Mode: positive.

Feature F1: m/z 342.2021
MID (5 to 20%): 84.0445 [C4H6NO+]; 197.1284 [C10H17N2O2+]; 211.1101; 245.1859 [C12H25N2O3+ loss of C4H3NO2]
HIGH (20 to 50%): 118.0863 [C5H12NO2+]; 183.1491 [C10H19N2O+]; 211.1441 [C11H19N2O2+]
TOP (over 50%): 86.0965 [C5H12N+]; 132.1019 [C6H14NO2+]; 183.1130 [C9H15N2O2+]; 229.1548 [C11H21N2O3+]
Result: Ion C16H28N3O5+, likely [M+H]+ of C16H27N3O5; structure open. Retention time: 144 s.

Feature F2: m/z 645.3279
MID (5 to 20%): 199.1077 [C9H15N2O3+]; 229.1006; 245.1318; 288.1912 [C13H26N3O4+]; 358.1433 [C15H24N3O5S+]; 453.2168; 510.2384 [C23H36N5O6S+]
HIGH (20 to 50%): 181.0971 [C9H13N2O2+]; 209.0922 [C10H13N2O3+]; 425.2219
TOP (over 50%): 86.0965 [C5H12N+]; 104.0529 [C4H10NS+]; 217.1371 [C10H21N2OS+]; 340.1328
Result: Ion C28H49N6O9S+, likely [M+H]+ of C28H48N6O9S; structure open. Class: Polypeptides. Retention time: 149 s.
Chance of each structure for C28H48N6O9S [M+H]+: CCC(C)C(NC(=O)C(CCSC)NC(=O)C1CCCN1C(=O)C(N)CCC(=O)O)C(=O)NCC(=O)NC(C(=O)O)C(C)C: 0.30; CSCCC(NC(=O)C1CCCN1C(=O)C(N)CCC(=O)O)C(=O)NC(CC(C)C)C(=O)NCC(=O)NC(C(=O)O)C(C)C (in silico): 0.06; other: 0.64

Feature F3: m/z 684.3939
LOW (up to 5%): 197.1286 [C10H17N2O2+]
MID (5 to 20%): 133.0609 [C4H9N2O3+]; 185.1648 [C10H21N2O+]; 213.0872 [C9H13N2O4+]; 329.1824 [C14H25N4O5+]; 427.2915; 455.2871
HIGH (20 to 50%): 86.0965 [C5H12N+]; 215.1393 [C10H19N2O3+]; 356.2180
TOP (over 50%): 230.1136 [C9H16N3O4+]; 243.1339 [C11H19N2O4+]
Result: Ion C31H54N7O10+, likely [M+H]+ of C31H53N7O10; structure open. Class: Carboxylic acids and derivatives. Retention time: 143 s.

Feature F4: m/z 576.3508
MID (5 to 20%): 86.0965 [C5H12N+]; 138.0661 [C6H8N3O+]; 206.1290 [C11H16N3O+]; 229.1544 [C11H21N2O3+]; 461.2868 [C23H37N6O4+]
HIGH (20 to 50%): 116.0706 [C5H10NO2+]; 178.1339 [C10H16N3+]; 326.2072 [C16H28N3O4+]; 576.3514 [precursor]
TOP (over 50%): 110.0713 [C5H8N3+]; 183.1492 [C10H19N2O+]; 211.1441 [C11H19N2O2+]; 223.1554 [C11H19N4O+]; 251.1501
Result: Ion C28H46N7O6+, likely [M+H]+ of C28H45N7O6; structure open. Class: Polypeptides. Retention time: 146 s.
Chance of each structure for C28H45N7O6 [M+H]+: CC(C)CC(NC(=O)C1CCCN1C(=O)C(CC(C)C)NC(=O)C(N)Cc1cnc[nH]1)C(=O)N1CCCC1C(=O)O: 0.30; CC(C)CC(N)C(=O)NC(Cc1cnc[nH]1)C(=O)N1CCCC1C(=O)NC(CC(C)C)C(=O)N1CCCC1C(=O)O (in silico): 0.04; other: 0.66

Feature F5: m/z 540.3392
LOW (up to 5%): 215.1391 [C10H19N2O3+]
MID (5 to 20%): 195.1127 [C10H15N2O2+]; 233.1496 [C10H21N2O4+]; 308.1965 [C16H26N3O3+]; 312.1913 [C15H26N3O4+]; 421.2812 [C22H37N4O4+]
HIGH (20 to 50%): 98.0601 [C5H8NO+]; 126.0549 [C6H8NO2+]; 330.2021 [C15H28N3O5+]; 540.3395 [precursor]
TOP (over 50%): 86.0965 [C5H12N+]; 183.1492 [C10H19N2O+]; 211.1441 [C11H19N2O2+]; 427.2552 [C20H35N4O6+]
Result: Ion C26H46N5O7+, likely [M+H]+ of C26H45N5O7; structure open. Class: Polypeptides. Retention time: 148 s.
Chance of each structure for C26H45N5O7 [M+H]+: CCC(C)C(N)C(=O)N1CCCC1C(=O)N1CCCC1C(=O)NC(CC(C)C)C(=O)NC(C(=O)O)C(C)O: 0.46; CCC(C)C(N)C(=O)N1CCCC1C(=O)N1CCCC1C(=O)NC(C(=O)NC(C(=O)O)C(C)O)C(C)CC (in silico): 0.04; CC(C)CC(N)C(=O)N1CCCC1C(=O)N1CCCC1C(=O)NC(CC(C)C)C(=O)NC(C(=O)O)C(C)O (in silico): 0.03; other: 0.47

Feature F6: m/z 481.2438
LOW (up to 5%): 86.0965 [C5H12N+]; 188.0684 [C9H11NNaO2+]; 219.1110 [C10H16N2NaO2+]; 235.1065; 382.1754
MID (5 to 20%): 138.0527 [C5H9NNaO2+]; 237.1213 [C10H18N2NaO3+]
HIGH (20 to 50%): 334.1736 [C15H25N3NaO4+]
TOP (over 50%): 481.2426 [precursor]
Result: Ion C24H34N4NaO5+, likely [M+Na]+ of C24H34N4O5; structure open. Class: Polypeptides. Retention time: 146 s.
Chance of each structure for C24H34N4O5 [M+Na]+: CC(C)C(N)C(=O)N1CCCC1C(=O)N1CCCC1C(=O)NC(Cc1ccccc1)C(=O)O (in silico): 0.22; other: 0.78

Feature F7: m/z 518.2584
LOW (up to 5%): 209.0533 [C7H10N2NaO4+]; 401.1794 [C18H26N4NaO5+]
MID (5 to 20%): 373.1846 [C17H26N4NaO4+]
HIGH (20 to 50%): 306.1057
TOP (over 50%): 419.1902 [C18H28N4NaO6+ loss of C5H9NO]; 518.2585 [precursor]
Result: Ion C23H37N5NaO7+, likely [M+Na]+ of C23H37N5O7; structure open. Class: Polypeptides. Retention time: 144 s.
Chance of each structure for C23H37N5O7 [M+Na]+: CCC(C)C(NC(=O)C1CCCN1C(=O)CNC(=O)C1CCC(=O)N1)C(=O)NC(C(=O)O)C(C)C (in silico): 0.15; CC(C)CC(NC(=O)C1CCCN1C(=O)CNC(=O)C1CCC(=O)N1)C(=O)NC(C(=O)O)C(C)C (in silico): 0.07; other: 0.78

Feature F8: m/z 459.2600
LOW (up to 5%): 104.0528
MID (5 to 20%): 86.0966 [C5H12N+]; 98.0601 [C5H8NO+]; 116.0706 [C5H10NO2+]; 126.0550 [C6H8NO2+]; 158.1001; 229.1550 [C11H21N2O3+]; 231.1163 [C18H15+]
HIGH (20 to 50%): 203.1211; 459.2635 [precursor]
TOP (over 50%): 169.1336 [C9H17N2O+]; 197.1284 [C10H17N2O2+]; 263.1389 [C14H19N2O3+]; 360.1919 [C19H26N3O4+ loss of C5H9NO]
Result: Ion C24H35N4O5+, likely [M+H]+ of C24H34N4O5; structure open. Class: Polypeptides. Retention time: 151 s.
Chance of each structure for C24H34N4O5 [M+H]+: CC(C)C(N)C(=O)N1CCCC1C(=O)N1CCCC1C(=O)NC(Cc1ccccc1)C(=O)O (in silico): 0.23; other: 0.77

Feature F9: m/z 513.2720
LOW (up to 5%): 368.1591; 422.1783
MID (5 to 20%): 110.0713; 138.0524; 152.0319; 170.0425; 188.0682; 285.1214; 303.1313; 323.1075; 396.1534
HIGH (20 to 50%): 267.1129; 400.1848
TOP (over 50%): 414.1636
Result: No annotation. Retention time: 145 s.

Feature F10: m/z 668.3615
MID (5 to 20%): 167.0816 [C8H11N2O2+]; 184.1082 [C8H14N3O2+]; 195.0763 [C9H11N2O3+]; 201.1234 [C9H17N2O3+]; 309.1447
HIGH (20 to 50%): 440.2511
TOP (over 50%): 212.1031 [C9H14N3O3+]; 229.1548 [C11H21N2O3+]
Result: Ion C30H50N7O10+, likely [M+H]+ of C30H49N7O10; structure open. Class: Peptidomimetics. Retention time: 147 s.

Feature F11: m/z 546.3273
LOW (up to 5%): 86.0966 [C5H12N+]; 138.0528 [C5H9NNaO2+]; 197.1284 [C10H17N2O2+]; 229.1546 [C11H21N2O3+]; 237.1211 [C10H18N2NaO3+]; 253.1518; 334.1743 [C15H25N3NaO4+]; 349.2216 [C16H30N4NaO3+]; 431.2622 [C21H36N4NaO4+]; 502.3363 [C25H45N5NaO4+ loss of CO2]
MID (5 to 20%): 350.2054 [C16H29N3NaO4+]; 403.2682 [C20H36N4NaO3+]; 449.2733 [C21H38N4NaO5+ loss of C5H7NO]
TOP (over 50%): 546.3264 [precursor]
Result: Ion C26H45N5NaO6+, likely [M+Na]+ of C26H45N5O6; structure open. Class: Polypeptides. Retention time: 150 s.
Chance of each structure for C26H45N5O6 [M+Na]+: CCC(C)C(N)C(=O)NC(C(=O)N1CCCC1C(=O)NC(C(=O)N1CCCC1C(=O)O)C(C)C)C(C)C (in silico): 0.13; CC(C)CC(NC(=O)C(N)C(C)C)C(=O)N1CCCC1C(=O)NC(C(=O)N1CCCC1C(=O)O)C(C)C: 0.09; CC(C)CC(N)C(=O)NC(C(=O)N1CCCC1C(=O)NC(C(=O)N1CCCC1C(=O)O)C(C)C)C(C)C (in silico): 0.05; other: 0.73

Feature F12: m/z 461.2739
LOW (up to 5%): 154.0838 [C6H13NNaO2+]; 233.1260 [C11H18N2NaO2+]
MID (5 to 20%): 138.0525 [C5H9NNaO2+]; 364.2208 [C17H31N3NaO4+ loss of C5H7NO]
HIGH (20 to 50%): 251.1365 [C11H20N2NaO3+]; 348.1895 [C16H27N3NaO4+]
TOP (over 50%): 461.2736 [precursor]
Result: Ion C22H38N4NaO5+, likely [M+Na]+ of C22H38N4O5; structure open. Class: Polypeptides. Retention time: 154 s.
Chance of each structure for C22H38N4O5 [M+Na]+: CC(C)CC(N)C(=O)N1CCCC1C(=O)NC(CC(C)C)C(=O)N1CCCC1C(=O)O (in silico): 0.07; CCC(C)C(NC(=O)C1CCCN1C(=O)C(N)CC(C)C)C(=O)N1CCCC1C(=O)O (in silico): 0.05; CCC(C)C(N)C(=O)N1CCCC1C(=O)NC(CC(C)C)C(=O)N1CCCC1C(=O)O (in silico): 0.03; other: 0.85

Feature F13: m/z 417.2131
LOW (up to 5%): 417.2140 [precursor]
MID (5 to 20%): 263.1389 [C14H19N2O3+]; 274.1547 [C15H20N3O2+]
HIGH (20 to 50%): 116.0706 [C5H10NO2+]; 120.0808 [C8H10N+]; 302.1495 [C16H20N3O3+]
TOP (over 50%): 127.0866 [C6H11N2O+]; 155.0815 [C7H11N2O2+]
Result: Ion C21H29N4O5+, likely [M+H]+ of C21H28N4O5; structure open. Class: Polypeptides. Retention time: 142 s.
Chance of each structure for C21H28N4O5 [M+H]+: NCC(=O)N1CCCC1C(=O)NC(Cc1ccccc1)C(=O)N1CCCC1C(=O)O (in silico): 0.21; other: 0.79

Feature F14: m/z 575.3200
LOW (up to 5%): 86.0967 [C5H12N+]; 138.0526 [C5H9NNaO2+]; 183.1496 [C10H19N2O+]; 211.1441 [C11H19N2O2+]; 222.1212 [C9H17N3NaO2+]; 235.1057 [C10H16N2NaO3+]; 268.1271 [C10H19N3NaO4+]; 445.2053 [C20H30N4NaO6+]; 558.2896 [C26H41N5NaO7+ loss of NH3]
MID (5 to 20%): 348.1911 [C18H26N3O4+]; 365.1795
HIGH (20 to 50%): 462.2321 [C20H33N5NaO6+]
TOP (over 50%): 575.3168 [precursor]
Result: Ion C26H44N6NaO7+, likely [M+Na]+ of C26H44N6O7; structure open. Class: Polypeptides. Retention time: 151 s.
Chance of each structure for C26H44N6O7 [M+Na]+: CCC(C)C(NC(=O)C(N)CC(N)=O)C(=O)N1CCCC1C(=O)N1CCCC1C(=O)NC(CC(C)C)C(=O)O: 0.43; CCC(C)C(NC(=O)C1CCCN1C(=O)C1CCCN1C(=O)C(NC(=O)C(N)CC(N)=O)C(C)CC)C(=O)O (in silico): 0.03; other: 0.54

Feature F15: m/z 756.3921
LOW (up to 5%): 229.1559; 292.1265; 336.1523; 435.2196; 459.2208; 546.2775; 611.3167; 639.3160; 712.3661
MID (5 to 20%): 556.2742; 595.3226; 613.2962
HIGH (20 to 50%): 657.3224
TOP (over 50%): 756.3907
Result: Not annotated. Retention time: 155 s.

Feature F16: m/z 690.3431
LOW (up to 5%): 235.0690 [C9H12N2NaO4+]; 302.1465; 516.2429; 549.4887
MID (5 to 20%): 252.0955 [C9H15N3NaO4+]; 319.1741; 347.1693; 348.1539; 349.1480; 365.1801; 577.2588 [C24H38N6NaO9+]
HIGH (20 to 50%): 462.2336; 575.3164 [C26H44N6NaO7+]
TOP (over 50%): 690.3430 [precursor]
Result: Ion C30H49N7NaO10+, likely [M+Na]+ of C30H49N7O10; structure open. Retention time: 148 s.

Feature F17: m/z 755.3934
LOW (up to 5%): 183.1491 [C10H19N2O+]; 527.2463 [C22H35N6O9+]
MID (5 to 20%): 167.0817 [C8H11N2O2+]; 184.1080 [C8H14N3O2+]; 195.0764 [C9H11N2O3+]; 309.1443 [C15H21N2O5+]
HIGH (20 to 50%): 86.0966 [C5H12N+]; 440.2504
TOP (over 50%): 212.1031 [C9H14N3O3+]; 229.1548 [C11H21N2O3+]
Result: Ion C33H55N8O12+, likely [M+H]+ of C33H54N8O12; structure open. Retention time: 147 s.

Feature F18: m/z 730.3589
MID (5 to 20%): 101.1074 [C5H13N2+]; 130.0862 [C6H12NO2+]; 167.0818 [C8H11N2O2+]; 245.1287 [C14H17N2O2+]; 257.0958; 340.1330; 488.2873
HIGH (20 to 50%): 84.0809 [C5H10N+]; 129.1022 [C6H13N2O+]; 147.1128 [C6H15N2O2+]; 226.1552 [C11H20N3O2+]
TOP (over 50%): 217.1337 [C13H17N2O+]; 244.1656 [C11H22N3O3+]; 730.3594 [precursor]
Result: Ion C35H52N7O8S+, likely [M+H]+ of C35H51N7O8S; structure open. Class: Carboxylic acids and derivatives. Retention time: 154 s.

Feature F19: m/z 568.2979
LOW (up to 5%): 231.1705 [C11H23N2O3+]
MID (5 to 20%): 84.0445 [C4H6NO+]; 241.0819 [C10H13N2O5+]; 409.2083 [C19H29N4O6+]; 437.2032 [C20H29N4O7+]
HIGH (20 to 50%): 197.1284 [C10H17N2O2+]; 328.2230 [C16H30N3O4+]; 338.1345 [C15H20N3O6+]
TOP (over 50%): 169.1336 [C9H17N2O+]
Result: Ion C26H42N5O9+, likely [M+H]+ of C26H41N5O9; structure open. Class: Polypeptides. Retention time: 152 s.
Chance of each structure for C26H41N5O9 [M+H]+: CC(C)CC(NC(=O)C(NC(=O)C1CCCN1C(=O)C(CCC(=O)O)NC(=O)C1CCC(=O)N1)C(C)C)C(=O)O (in silico): 0.08; CCC(C)C(NC(=O)C(NC(=O)C1CCCN1C(=O)C(CCC(=O)O)NC(=O)C1CCC(=O)N1)C(C)C)C(=O)O (in silico): 0.03; other: 0.89

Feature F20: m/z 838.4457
MID (5 to 20%): 120.0810 [C8H10N+]; 240.1704 [C12H22N3O2+]; 245.1288 [C14H17N2O2+]; 609.3377
HIGH (20 to 50%): 217.1338 [C13H17N2O+]; 252.1345 [C12H18N3O3+]; 365.2183; 461.2728; 838.4471 [precursor]
TOP (over 50%): 155.0815 [C7H11N2O2+]; 183.1493 [C10H19N2O+]; 230.1138 [C9H16N3O4+]; 337.2236; 594.3251
Result: Ion C41H60N9O10+, likely [M+H]+ of C41H59N9O10; structure open. Class: Peptidomimetics. Retention time: 154 s.
Chance of each structure for C41H59N9O10 [M+H]+: CCC(C)C(NC(=O)C1CCCN1C(=O)CNC(=O)C1CCCN1C(=O)C(Cc1ccccc1)NC(=O)C1CCCN1)C(=O)N1CCCC1C(=O)NC(CC(N)=O)C(=O)O: 0.45; CC(C)CC(NC(=O)C1CCCN1C(=O)CNC(=O)C1CCCN1C(=O)C(Cc1ccccc1)NC(=O)C1CCCN1)C(=O)N1CCCC1C(=O)NC(CC(N)=O)C(=O)O (in silico): 0.04; other: 0.51

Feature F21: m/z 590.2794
LOW (up to 5%): 138.0526 [C5H9NNaO2+]; 150.0525 [C6H9NNaO2+]; 154.0840 [C6H13NNaO2+]; 235.0690 [C9H12N2NaO4+]; 281.0743 [C10H14N2NaO6+]; 360.1175 [C15H19N3NaO6+]; 431.1900 [C19H28N4NaO6+]; 459.1863 [C20H28N4NaO7+]
MID (5 to 20%): 263.0639 [C10H12N2NaO5+]; 378.1273
HIGH (20 to 50%): 237.1211 [C10H18N2NaO3+]; 350.2053 [C16H29N3NaO4+]; 477.1958 [C20H30N4NaO8+]
TOP (over 50%): 590.2800 [precursor]
Result: Ion C26H41N5NaO9+, likely [M+Na]+ of C26H41N5O9; structure open. Class: Polypeptides. Retention time: 152 s.

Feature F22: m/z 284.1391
MID (5 to 20%): 132.0807 [C9H10N+ (piece *Cc1c[nH]c2ccccc12)]; 170.0600 [C11H8NO+]
HIGH (20 to 50%): 284.1390 [precursor]
TOP (over 50%): 130.0651 [C9H8N+ indolylmethyl (quinolinium)]
Result: Level 2: cyclo(L-Trp-L-Pro) | C16H17N3O2 | [M+H]+ | O=C1NC(Cc2c[nH]c3ccccc23)C(=O)N2CCCC12. (Carboxylic acids and derivatives). Retention time: 155 s.

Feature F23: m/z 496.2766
LOW (up to 5%): 238.1185 [C11H16N3O3+]; 328.2230 [C16H30N3O4+]
MID (5 to 20%): 183.0765 [C8H11N2O3+]; 211.1440 [C11H19N2O2+]; 379.1978 [C18H27N4O5+]
TOP (over 50%): 183.1492 [C10H19N2O+]; 266.1133 [C12H16N3O4+]; 351.2028 [C17H27N4O4+]
Result: Ion C23H38N5O7+, likely [M+H]+ of C23H37N5O7; structure open. Class: Polypeptides. Retention time: 144 s.
Chance of each structure for C23H37N5O7 [M+H]+: CCC(C)C(NC(=O)C1CCCN1C(=O)CNC(=O)C1CCC(=O)N1)C(=O)NC(C(=O)O)C(C)C (in silico): 0.15; CC(C)CC(NC(=O)C1CCCN1C(=O)CNC(=O)C1CCC(=O)N1)C(=O)NC(C(=O)O)C(C)C (in silico): 0.04; other: 0.81

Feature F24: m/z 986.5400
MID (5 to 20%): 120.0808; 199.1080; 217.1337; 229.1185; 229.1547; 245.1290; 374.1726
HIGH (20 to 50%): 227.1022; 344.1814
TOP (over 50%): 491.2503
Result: Unassigned. Retention time: 145 s.

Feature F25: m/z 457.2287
MID (5 to 20%): 84.0446 [C4H6NO+]; 132.1019 [C6H14NO2+]; 155.0816 [C7H11N2O2+]; 197.1283 [C10H17N2O2+]; 243.1339 [C11H19N2O4+]; 298.1396 [C13H20N3O5+]; 326.1348 [C14H20N3O6+]
HIGH (20 to 50%): 86.0966 [C5H12N+]; 127.0866 [C6H11N2O+]
TOP (over 50%): 102.0550 [C4H8NO2+]; 197.0921 [C9H13N2O3+]
Result: Ion C20H33N4O8+, likely [M+H]+ of C20H32N4O8; structure open. Retention time: 144 s.

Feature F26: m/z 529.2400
MID (5 to 20%): 84.0446 [C4H6NO+]; 101.0710 [C4H9N2O+]; 170.0601 [C11H8NO+]; 183.1490 [C10H19N2O+]; 228.1346 [C10H18N3O3+]; 239.0819 [C14H11N2O2+]; 242.0919 [C13H12N3O2+]; 352.2068; 412.1620 [C20H22N5O5+]
HIGH (20 to 50%): 301.1292
TOP (over 50%): 130.0652 [C9H8N+]; 284.1028 [C15H14N3O3+]
Result: Ion C25H33N6O7+, likely [M+H]+ of C25H32N6O7; structure open. Retention time: 146 s.

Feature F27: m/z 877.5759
MID (5 to 20%): 86.0966 [C5H12N+]; 116.0706 [C5H10NO2+]; 324.2281 [C17H30N3O3+]
HIGH (20 to 50%): 183.1492 [C10H19N2O+]; 211.1442 [C11H19N2O2+]
TOP (over 50%): 229.1548 [C11H21N2O3+]; 439.2916
Result: Composition C44H77N8O10+; not identified further. Retention time: 154 s.

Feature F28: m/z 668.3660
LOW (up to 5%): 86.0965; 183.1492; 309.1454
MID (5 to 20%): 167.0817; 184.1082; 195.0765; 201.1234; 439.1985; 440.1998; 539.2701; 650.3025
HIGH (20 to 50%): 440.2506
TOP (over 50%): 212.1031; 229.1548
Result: No confident match or formula. Retention time: 148 s.

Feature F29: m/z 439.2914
LOW (up to 5%): 195.1128 [C10H15N2O2+]
MID (5 to 20%): 98.0601 [C5H8NO+]; 126.0550 [C6H8NO2+]; 439.2916 [precursor]
HIGH (20 to 50%): 86.0965 [C5H12N+]
TOP (over 50%): 183.1492 [C10H19N2O+]; 211.1442 [C11H19N2O2+]; 229.1548 [C11H21N2O3+]; 326.2073 [C16H28N3O4+]
Result: Ion C22H39N4O5+, likely [M+H]+ of C22H38N4O5; structure open. Class: Polypeptides. Retention time: 145 s.
Chance of each structure for C22H38N4O5 [M+H]+: CC(C)CC(N)C(=O)N1CCCC1C(=O)N1CCCC1C(=O)NC(CC(C)C)C(=O)O: 0.09; CCC(C)C(N)C(=O)N1CCCC1C(=O)N1CCCC1C(=O)NC(CC(C)C)C(=O)O (in silico): 0.07; CCC(C)C(NC(=O)C1CCCN1C(=O)C1CCCN1C(=O)C(N)CC(C)C)C(=O)O (in silico): 0.04; CCC(C)C(N)C(=O)N1CCCC1C(=O)N1CCCC1C(=O)NC(C(=O)O)C(C)CC (in silico): 0.04; other: 0.76

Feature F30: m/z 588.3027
MID (5 to 20%): 120.0808 [C8H10N+]; 183.1128 [C9H15N2O2+]; 245.1313; 247.1289 [C10H19N2O5+]; 326.1707 [C15H24N3O5+]; 491.2496 [C24H35N4O7+ loss of C5H7NO]; 588.3027 [precursor]
HIGH (20 to 50%): 199.1077 [C9H15N2O3+]; 217.1338 [C13H17N2O+]; 229.1184 [C10H17N2O4+]
TOP (over 50%): 227.1027 [C10H15N2O4+]; 344.1819 [C15H26N3O6+]
Result: Ion C29H42N5O8+, likely [M+H]+ of C29H41N5O8; structure open. Class: Polypeptides. Retention time: 155 s.
Chance of each structure for C29H41N5O8 [M+H]+: CC(C)C(NC(=O)C(CCC(=O)O)NC(=O)C1CCCN1C(=O)C(Cc1ccccc1)NC(=O)C1CCCN1)C(=O)O (in silico): 0.18; CC(C)C(NC(=O)C(CCC(=O)O)NC(=O)C1CCCN1C(=O)C1CCCN1C(=O)C(N)Cc1ccccc1)C(=O)O (in silico): 0.03; other: 0.79

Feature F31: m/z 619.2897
LOW (up to 5%): 98.0602 [C5H8NO+]; 104.0528 [C4H10NS+]; 206.0997 [C12H16NS+]; 227.1026 [C10H15N2O4+]; 279.1156 [C14H19N2O2S+]
MID (5 to 20%): 126.0550 [C6H8NO2+]; 130.0499 [C5H8NO3+]; 147.0765 [C5H11N2O3+]; 251.1214 [C13H19N2OS+]
TOP (over 50%): 244.1292 [C10H18N3O4+]; 341.1822 [C15H25N4O5+]
Result: Ion C29H43N6O7S+, likely [M+H]+ of C29H42N6O7S; structure open. Class: Polypeptides. Retention time: 140 s.
Chance of each structure for C29H42N6O7S [M+H]+: CSCCC(N)C(=O)NC(Cc1ccccc1)C(=O)N1CCCC1C(=O)N1CCCC1C(=O)NC(CCC(N)=O)C(=O)O (in silico): 0.22; other: 0.78

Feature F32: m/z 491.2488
MID (5 to 20%): 102.0550 [C4H8NO2+]; 229.1530; 247.1291 [C10H19N2O5+]; 326.1707 [C15H24N3O5+]
HIGH (20 to 50%): 183.1129 [C9H15N2O2+]; 374.1713 [C19H24N3O5+]
TOP (over 50%): 120.0808 [C8H10N+]; 199.1076 [C9H15N2O3+]; 217.1338 [C13H17N2O+]; 227.1027 [C10H15N2O4+]; 229.1185 [C10H17N2O4+]; 245.1298; 344.1818 [C15H26N3O6+]; 491.2497 [precursor]
Result: Ion C24H35N4O7+, likely [M+H]+ of C24H34N4O7; structure open. Class: Polypeptides. Retention time: 147 s.
Chance of each structure for C24H34N4O7 [M+H]+: CC(C)C(NC(=O)C(CCC(=O)O)NC(=O)C1CCCN1C(=O)C(N)Cc1ccccc1)C(=O)O (in silico): 0.23; other: 0.77

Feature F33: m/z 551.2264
MID (5 to 20%): 150.0588 [C5H12NO2S+]; 170.0926 [C7H12N3O2+]; 180.0766 [C8H10N3O2+]; 187.0866 [C11H11N2O+]; 319.1118 [C16H19N2O3S+]; 336.1375 [C16H22N3O3S+]; 367.1419; 384.1660 [C19H22N5O4+]; 402.1781 [C19H24N5O5+]; 533.2173 [C24H33N6O6S+ loss of H2O]
HIGH (20 to 50%): 198.0872 [C8H12N3O3+]; 452.1537
TOP (over 50%): 159.0918 [C10H11N2+]; 551.2261 [precursor]
Result: Ion C24H35N6O7S+, likely [M+H]+ of C24H34N6O7S; structure open. Class: Polypeptides. Retention time: 146 s.
Chance of each structure for C24H34N6O7S [M+H]+: CSCCC(NC(=O)C(Cc1c[nH]c2ccccc12)NC(=O)C(CO)NC(=O)C(N)CCC(N)=O)C(=O)O (in silico): 0.21; other: 0.79

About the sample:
Listed for the study as a whole: Pseudomonas, Bacillus
Instrument: Q Exactive
Sample: time: 96 hours; medium: LB
Data set: Pseud Bac timecourse
Accession: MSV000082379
